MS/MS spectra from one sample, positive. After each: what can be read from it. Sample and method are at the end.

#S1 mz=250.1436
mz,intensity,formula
85.1010,13,C6H13+ loss of C8H7NO3
102.1277,6,C6H16N+ loss of C8H4O3
148.0393,69,C8H6NO2+ loss of C6H14O
149.0232,100,C8H5O3+ loss of C6H15N
160.0393,6,
190.0850,12,C11H12NO2+ loss of C3H8O
205.0969,34,
218.0816,11,
232.1322,8,C14H18NO2+ loss of H2O
Annotation: Composition C14H20NO3+; not identified further. Observed at 615 s.

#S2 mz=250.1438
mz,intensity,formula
85.1012,13,C6H13+ loss of C8H7NO3
102.1275,7,C6H16N+ loss of C8H4O3
148.0392,76,C8H6NO2+ loss of C6H14O
149.0233,100,C8H5O3+ loss of C6H15N
160.0395,8,
162.0908,8,C10H12NO+ loss of C4H8O2
190.0852,11,C11H12NO2+ loss of C3H8O
205.0969,37,
218.0810,13,
232.1336,10,C14H18NO2+ loss of H2O
Annotation: Composition C14H20NO3+; not identified further. Observed at 616 s.

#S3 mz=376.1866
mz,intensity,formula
136.1119,7,C9H14N+
194.1173,100,C11H16NO2+ loss of C8H10N2O3
196.1329,9,C11H18NO2+ loss of C8H8N2O3
256.1441,12,C15H18N3O+ loss of C4H8O4
267.1123,6,C16H15N2O2+ loss of C3H11NO3
271.1442,6,C16H19N2O2+ loss of C3H7NO3
273.1105,11,C14H15N3O3+•
284.1391,22,C16H18N3O2+ loss of C3H8O3
299.1384,12,C17H19N2O3+ loss of C2H7NO2
316.1652,65,C17H22N3O3+ loss of C2H4O2
Annotation: Composition C19H26N3O5+; not identified further. Observed at 616 s.

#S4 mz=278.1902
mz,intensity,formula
84.0806,9,C5H10N+ loss of C15H14
91.0541,28,C7H7+ benzyl/tropylium
105.0698,30,C8H9+ loss of C12H15N
117.0699,31,C9H9+ loss of C11H15N
155.0857,10,C12H11+ loss of C8H13N
191.0857,19,C15H11+ loss of C5H13N
205.1013,9,C16H13+ (piece *C=C1c2ccccc2CCc2ccccc21)
233.1327,79,C18H17+ loss of C2H7N
234.1361,13,
278.1906,100,precursor
Annotation: C20H23N, seen as [M+H]+. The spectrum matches Amitriptyline, CN(C)CCC=C1c2ccccc2CCc2ccccc21 (MSI level 2). Observed at 617 s.

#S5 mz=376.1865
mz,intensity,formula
136.1118,8,C9H14N+
194.1173,100,C11H16NO2+ loss of C8H10N2O3
196.1331,9,C11H18NO2+ loss of C8H8N2O3
239.1174,5,C15H15N2O+ loss of C4H11NO4
256.1437,13,C15H18N3O+ loss of C4H8O4
271.1436,6,C16H19N2O2+ loss of C3H7NO3
273.1107,10,
284.1390,23,C16H18N3O2+ loss of C3H8O3
299.1385,13,C17H19N2O3+ loss of C2H7NO2
316.1652,69,C17H22N3O3+ loss of C2H4O2
Annotation: Composition C19H26N3O5+; not identified further. Observed at 618 s.

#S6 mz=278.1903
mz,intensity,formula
84.0806,9,C5H10N+ loss of C15H14
91.0540,27,C7H7+ benzyl/tropylium
105.0697,27,C8H9+ loss of C12H15N
117.0698,29,C9H9+ loss of C11H15N
155.0856,11,C12H11+ loss of C8H13N
191.0855,19,C15H11+ loss of C5H13N
205.1012,8,C16H13+ (piece *C=C1c2ccccc2CCc2ccccc21)
233.1325,80,C18H17+ loss of C2H7N
234.1358,11,
278.1904,100,precursor
Annotation: [M+H]+ of Amitriptyline (C20H23N); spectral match. CN(C)CCC=C1c2ccccc2CCc2ccccc21. Observed at 619 s.

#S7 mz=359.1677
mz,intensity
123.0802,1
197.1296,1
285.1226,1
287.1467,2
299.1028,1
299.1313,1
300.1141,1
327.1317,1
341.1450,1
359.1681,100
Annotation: Not annotated. Observed at 620 s.

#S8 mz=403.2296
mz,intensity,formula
330.1962,2,
331.2088,100,C15H32NaO6+ loss of C3H4O2
403.2307,72,precursor
Annotation: Ion C18H36NaO8+, likely [M+Na]+ of C18H36O8; structure open. Observed at 623 s.
Ranked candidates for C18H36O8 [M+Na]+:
0.29 CCC(C)COCCOCCOCCOCCOCCOCCC(=O)O
0.16 CCCCCOCCOCCOCCOCCOCCOCCC(=O)O
0.06 CC(O)COC(C)COC(C)COC(C)COC(C)COCCC(=O)O
0.49 none of these

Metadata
Source given for the study: environmental samples
Mass spectrometer: Q Exactive
Preparation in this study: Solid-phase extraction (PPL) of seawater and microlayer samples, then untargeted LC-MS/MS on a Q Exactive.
Material: dissolved organic matter
Setting: seaspray mesocosm
Extract: solid-phase extraction (PPL)
Title: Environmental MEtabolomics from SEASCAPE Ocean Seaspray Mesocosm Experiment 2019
